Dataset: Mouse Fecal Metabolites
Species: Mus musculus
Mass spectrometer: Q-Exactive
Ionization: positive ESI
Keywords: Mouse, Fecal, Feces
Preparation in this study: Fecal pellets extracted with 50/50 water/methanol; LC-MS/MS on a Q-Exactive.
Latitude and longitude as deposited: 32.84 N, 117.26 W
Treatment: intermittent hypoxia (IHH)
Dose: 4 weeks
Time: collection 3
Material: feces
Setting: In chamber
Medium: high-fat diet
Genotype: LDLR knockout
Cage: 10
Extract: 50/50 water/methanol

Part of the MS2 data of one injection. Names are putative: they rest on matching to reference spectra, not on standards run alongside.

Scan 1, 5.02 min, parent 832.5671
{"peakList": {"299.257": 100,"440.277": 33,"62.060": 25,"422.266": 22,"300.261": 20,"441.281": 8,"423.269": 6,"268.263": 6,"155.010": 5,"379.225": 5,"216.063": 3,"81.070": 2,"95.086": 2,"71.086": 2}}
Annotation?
Unknown.

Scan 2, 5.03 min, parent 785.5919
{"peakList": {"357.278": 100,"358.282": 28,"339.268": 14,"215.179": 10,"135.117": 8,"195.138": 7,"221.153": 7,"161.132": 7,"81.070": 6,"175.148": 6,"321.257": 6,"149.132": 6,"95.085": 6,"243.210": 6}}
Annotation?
The ion is C48H81O8+. Estimated probability 1.00.
Structure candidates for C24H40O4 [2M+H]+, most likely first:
0.30 Hyodeoxycholic acid, CC(CCC(=O)O)C1CCC2C3CC(O)C4CC(O)CCC4(C)C3CCC12C
0.12 ChenoDeoxyCholic acid, CC(CCC(=O)O)C1CCC2C3C(O)CC4CC(O)CCC4(C)C3CCC12C
0.04 CC(CCC(=O)O)C1CCC2C3CCC4CC(O)CCC4(C)C3C(O)CC12C
0.54 not listed
Assigned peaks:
m/z 357.278 C24H37O2+
m/z 339.268 C24H35O+
m/z 321.257 C24H33+
m/z 243.210 C18H27+
m/z 221.153 C14H21O2+
m/z 215.179 C16H23+
m/z 195.138 C12H19O2+
m/z 175.148 C13H19+
m/z 161.132 C12H17+
m/z 149.132 C11H17+
m/z 135.117 C10H15+
m/z 95.085 C7H11+
m/z 81.070 C6H9+

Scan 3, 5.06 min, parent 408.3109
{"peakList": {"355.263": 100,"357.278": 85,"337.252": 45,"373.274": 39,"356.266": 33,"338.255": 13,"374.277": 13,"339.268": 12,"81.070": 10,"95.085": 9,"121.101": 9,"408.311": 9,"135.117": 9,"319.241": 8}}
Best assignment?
The ion is C24H42NO4+. Likely class: Steroids and steroid derivatives. Estimated probability 1.00.
Assigned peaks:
m/z 408.311 C24H42NO4+ precursor
m/z 373.274 C24H37O3+ (H2O + NH3 lost)
m/z 355.263 C24H35O2+ (2 H2O + NH3 lost)
m/z 337.252 C24H33O+ (H9NO3 lost)
m/z 319.241 C24H31+ (H11NO4 lost)
m/z 135.117 C10H15+
m/z 121.101 C9H13+
m/z 95.085 C7H11+
m/z 81.070 C6H9+

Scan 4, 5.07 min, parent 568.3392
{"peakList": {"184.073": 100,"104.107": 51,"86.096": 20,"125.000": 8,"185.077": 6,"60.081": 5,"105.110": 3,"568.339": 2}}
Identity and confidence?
Fragments are those of a lysophosphatidylcholine. Mass fits LPC 22:6, C30H50NO7P, as [M+H]+.
Assigned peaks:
m/z 568.339 C30H51NO7P+ precursor
m/z 184.073 C5H15NO4P+
m/z 125.000 C2H6O4P+
m/z 104.107 C5H14NO+
m/z 86.096 C5H12N+
m/z 60.081 C3H10N+

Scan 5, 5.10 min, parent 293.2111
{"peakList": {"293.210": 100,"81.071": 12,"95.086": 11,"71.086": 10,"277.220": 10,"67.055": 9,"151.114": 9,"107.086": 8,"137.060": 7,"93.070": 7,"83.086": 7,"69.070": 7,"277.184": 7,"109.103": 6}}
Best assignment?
Formula only (level 4): ion C18H29O3+; adduct uncertain.
Assigned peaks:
m/z 293.210 C18H29O3+ precursor
m/z 137.060 C8H9O2+
m/z 107.086 C8H11+
m/z 95.086 C7H11+
m/z 93.070 C7H9+
m/z 83.086 C6H11+
m/z 81.071 C6H9+
m/z 71.086 C5H11+
m/z 69.070 C5H9+
m/z 67.055 C5H7+

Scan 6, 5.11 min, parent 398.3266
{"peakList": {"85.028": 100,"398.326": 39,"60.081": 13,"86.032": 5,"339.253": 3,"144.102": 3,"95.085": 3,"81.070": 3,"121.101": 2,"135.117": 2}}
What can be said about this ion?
[M+H]+ of CAR 16:1, C23H43NO4 (rule-based lipid annotation).
Assigned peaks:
m/z 398.326 C23H44NO4+ precursor
m/z 85.028 C4H5O2+
m/z 60.081 C3H10N+

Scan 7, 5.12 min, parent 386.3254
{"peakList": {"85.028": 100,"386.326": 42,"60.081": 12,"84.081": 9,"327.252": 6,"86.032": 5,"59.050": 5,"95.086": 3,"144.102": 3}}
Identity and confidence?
Fragments are those of a acylcarnitine. Mass fits CAR 15:0, C22H43NO4, as [M+H]+.
Assigned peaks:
m/z 386.326 C22H44NO4+ precursor
m/z 327.252 C19H35O4+ (C3H9N lost)
m/z 85.028 C4H5O2+
m/z 84.081 C5H10N+
m/z 60.081 C3H10N+
m/z 59.050 C3H7O+

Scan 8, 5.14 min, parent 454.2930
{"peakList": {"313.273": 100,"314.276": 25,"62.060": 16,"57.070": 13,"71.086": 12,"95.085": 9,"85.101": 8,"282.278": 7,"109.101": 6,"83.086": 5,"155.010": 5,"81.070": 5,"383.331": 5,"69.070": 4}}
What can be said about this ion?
Fragments are those of a lysophosphatidylethanolamine. Mass fits LPE 16:0, C21H44NO7P, as [M+H]+.
Assigned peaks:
m/z 313.273 C19H37O3+
m/z 282.278 C18H36NO+
m/z 155.010 C3H8O5P+
m/z 109.101 C8H13+
m/z 95.085 C7H11+
m/z 85.101 C6H13+
m/z 83.086 C6H11+
m/z 81.070 C6H9+
m/z 71.086 C5H11+
m/z 62.060 C2H8NO+
m/z 57.070 C4H9+

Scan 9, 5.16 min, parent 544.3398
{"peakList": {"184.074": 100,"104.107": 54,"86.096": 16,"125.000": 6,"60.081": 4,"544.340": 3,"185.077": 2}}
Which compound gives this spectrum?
Lipid: LPC 20:4 (C28H50NO7P, [M+H]+). The chain is known only by its carbons and double bonds.
Assigned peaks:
m/z 544.340 C28H51NO7P+ precursor
m/z 184.074 C5H15NO4P+
m/z 125.000 C2H6O4P+
m/z 104.107 C5H14NO+
m/z 86.096 C5H12N+
m/z 60.081 C3H10N+

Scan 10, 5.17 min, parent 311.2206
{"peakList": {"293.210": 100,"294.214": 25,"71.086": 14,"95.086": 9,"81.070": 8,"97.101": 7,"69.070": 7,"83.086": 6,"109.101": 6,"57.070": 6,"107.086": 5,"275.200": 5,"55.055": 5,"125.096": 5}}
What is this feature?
The ion is C18H31O4+. Estimated probability 1.00.
Assigned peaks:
m/z 293.210 C18H29O3+ (H2O lost)
m/z 275.200 C18H27O2+ (2 H2O lost)
m/z 125.096 C8H13O+
m/z 109.101 C8H13+
m/z 107.086 C8H11+
m/z 97.101 C7H13+
m/z 95.086 C7H11+
m/z 83.086 C6H11+
m/z 81.070 C6H9+
m/z 71.086 C5H11+
m/z 69.070 C5H9+
m/z 57.070 C4H9+
m/z 55.055 C4H7+

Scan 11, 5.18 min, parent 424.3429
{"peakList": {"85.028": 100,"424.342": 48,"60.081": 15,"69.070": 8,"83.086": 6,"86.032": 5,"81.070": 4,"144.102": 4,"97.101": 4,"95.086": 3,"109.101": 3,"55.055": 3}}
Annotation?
The ion is C25H46NO4+. Likely class: Fatty Acyls. Estimated probability 1.00.
Assigned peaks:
m/z 424.342 C25H46NO4+ precursor
m/z 85.028 C4H5O2+
m/z 83.086 C6H11+
m/z 81.070 C6H9+
m/z 69.070 C5H9+
m/z 60.081 C3H10N+

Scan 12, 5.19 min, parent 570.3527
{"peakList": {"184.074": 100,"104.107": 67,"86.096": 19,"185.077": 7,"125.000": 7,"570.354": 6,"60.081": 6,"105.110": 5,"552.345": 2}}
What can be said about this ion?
[M+H]+ of LPC 22:5, C30H52NO7P (rule-based lipid annotation).
Assigned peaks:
m/z 570.354 C30H53NO7P+ precursor
m/z 184.074 C5H15NO4P+
m/z 125.000 C2H6O4P+
m/z 104.107 C5H14NO+
m/z 86.096 C5H12N+
m/z 60.081 C3H10N+

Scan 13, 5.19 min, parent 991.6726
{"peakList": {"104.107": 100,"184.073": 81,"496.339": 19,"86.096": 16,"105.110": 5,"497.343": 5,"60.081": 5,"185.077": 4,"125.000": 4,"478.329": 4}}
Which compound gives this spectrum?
The ion is C48H101N2O14P2+. Likely class: Glycerophospholipids. Estimated probability 0.98.
Assigned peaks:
m/z 184.073 C5H15NO4P+
m/z 125.000 C2H6O4P+
m/z 104.107 C5H14NO+
m/z 86.096 C5H12N+
m/z 60.081 C3H10N+

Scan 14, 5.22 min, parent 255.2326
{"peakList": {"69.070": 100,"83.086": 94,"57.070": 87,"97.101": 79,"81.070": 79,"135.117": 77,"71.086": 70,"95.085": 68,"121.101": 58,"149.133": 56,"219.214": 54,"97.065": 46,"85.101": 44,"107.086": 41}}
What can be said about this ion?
The ion is C16H31O2+. Estimated probability 1.00.
Assigned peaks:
m/z 135.117 C10H15+
m/z 121.101 C9H13+
m/z 107.086 C8H11+
m/z 97.101 C7H13+
m/z 97.065 C6H9O+
m/z 95.085 C7H11+
m/z 85.101 C6H13+
m/z 83.086 C6H11+
m/z 81.070 C6H9+
m/z 71.086 C5H11+
m/z 69.070 C5H9+
m/z 57.070 C4H9+

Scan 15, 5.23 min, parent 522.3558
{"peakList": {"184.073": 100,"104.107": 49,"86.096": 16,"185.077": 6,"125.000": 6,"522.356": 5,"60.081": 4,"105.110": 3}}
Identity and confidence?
lysophosphatidylcholine; LPC 18:1; C26H52NO7P; [M+H]+.
Assigned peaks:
m/z 522.356 C26H53NO7P+ precursor
m/z 184.073 C5H15NO4P+
m/z 125.000 C2H6O4P+
m/z 104.107 C5H14NO+
m/z 86.096 C5H12N+

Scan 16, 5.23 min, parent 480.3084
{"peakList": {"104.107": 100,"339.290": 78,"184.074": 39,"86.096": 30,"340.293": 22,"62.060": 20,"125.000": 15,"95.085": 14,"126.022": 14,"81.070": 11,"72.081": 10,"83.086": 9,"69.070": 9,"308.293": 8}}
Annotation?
The ion is C23H47NO7P+. Estimated probability 0.99.
Assigned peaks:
m/z 339.290 C21H39O3+
m/z 308.293 C20H38NO+
m/z 184.074 C5H15NO4P+
m/z 125.000 C2H6O4P+
m/z 104.107 C5H14NO+
m/z 95.085 C7H11+
m/z 86.096 C5H12N+
m/z 83.086 C6H11+
m/z 81.070 C6H9+
m/z 72.081 C4H10N+
m/z 69.070 C5H9+
m/z 62.060 C2H8NO+

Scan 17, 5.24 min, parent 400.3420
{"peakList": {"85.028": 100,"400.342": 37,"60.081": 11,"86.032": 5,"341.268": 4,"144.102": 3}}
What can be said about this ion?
The ion is C23H46NO4+. Likely class: Fatty Acyls. Estimated probability 1.00.
Assigned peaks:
m/z 400.342 C23H46NO4+ precursor
m/z 341.268 C20H37O4+ (C3H9N lost)
m/z 85.028 C4H5O2+
m/z 60.081 C3H10N+

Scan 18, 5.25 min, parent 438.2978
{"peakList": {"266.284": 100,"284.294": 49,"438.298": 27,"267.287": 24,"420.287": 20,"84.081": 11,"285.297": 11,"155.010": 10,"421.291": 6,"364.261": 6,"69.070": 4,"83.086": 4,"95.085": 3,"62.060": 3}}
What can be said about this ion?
C21H44NO6P, [M+H]+: LPE O-16:1 or an isomer (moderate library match).
Assigned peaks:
m/z 438.298 C21H45NO6P+ precursor
m/z 420.287 C21H43NO5P+ (H2O lost)
m/z 364.261 C18H39NO4P+ (C3H6O2 lost)
m/z 284.294 C18H38NO+
m/z 266.284 C18H36N+
m/z 155.010 C3H8O5P+
m/z 95.085 C7H11+
m/z 84.081 C5H10N+
m/z 83.086 C6H11+

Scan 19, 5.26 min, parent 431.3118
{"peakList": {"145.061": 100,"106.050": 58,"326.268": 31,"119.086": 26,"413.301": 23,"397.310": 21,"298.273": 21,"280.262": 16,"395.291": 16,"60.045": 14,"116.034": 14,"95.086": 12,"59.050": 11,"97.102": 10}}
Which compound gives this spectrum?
Ion C22H43N2O6+, likely [M+H]+ of C22H42N2O6; structure open. Likely class: Carboxylic acids and derivatives. Estimated probability 0.99.
Structure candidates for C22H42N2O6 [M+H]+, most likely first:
0.17 N-3-hydroxy-13-methyl-hexadecanoyl glycyl-serine, CC(C)CCCCCCCCCCCC(O)CC(=O)NCC(=O)NC(CO)C(=O)O
0.03 CCCCCCCCCCCCCCC(O)CC(=O)NCC(=O)NC(CO)C(=O)O (in silico)
0.80 not listed
Assigned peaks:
m/z 413.301 C22H41N2O5+ (H2O lost)
m/z 395.291 C22H39N2O4+ (2 H2O lost)
m/z 326.268 C19H36NO3+
m/z 298.273 C18H36NO2+
m/z 280.262 C18H34NO+
m/z 145.061 C5H9N2O3+
m/z 119.086 C9H11+
m/z 116.034 C4H6NO3+
m/z 106.050 C3H8NO3+
m/z 97.102 C7H13+
m/z 95.086 C7H11+
m/z 60.045 C2H6NO+
m/z 59.050 C3H7O+

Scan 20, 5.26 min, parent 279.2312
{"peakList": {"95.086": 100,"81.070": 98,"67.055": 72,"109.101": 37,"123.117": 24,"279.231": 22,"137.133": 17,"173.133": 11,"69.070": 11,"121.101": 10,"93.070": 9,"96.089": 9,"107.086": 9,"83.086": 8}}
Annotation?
The ion is C18H31O2+. Likely class: Fatty Acyls. Estimated probability 1.00.
Assigned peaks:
m/z 279.231 C18H31O2+ precursor
m/z 137.133 C10H17+
m/z 123.117 C9H15+
m/z 121.101 C9H13+
m/z 109.101 C8H13+
m/z 107.086 C8H11+
m/z 95.086 C7H11+
m/z 93.070 C7H9+
m/z 83.086 C6H11+
m/z 81.070 C6H9+
m/z 69.070 C5H9+
m/z 67.055 C5H7+
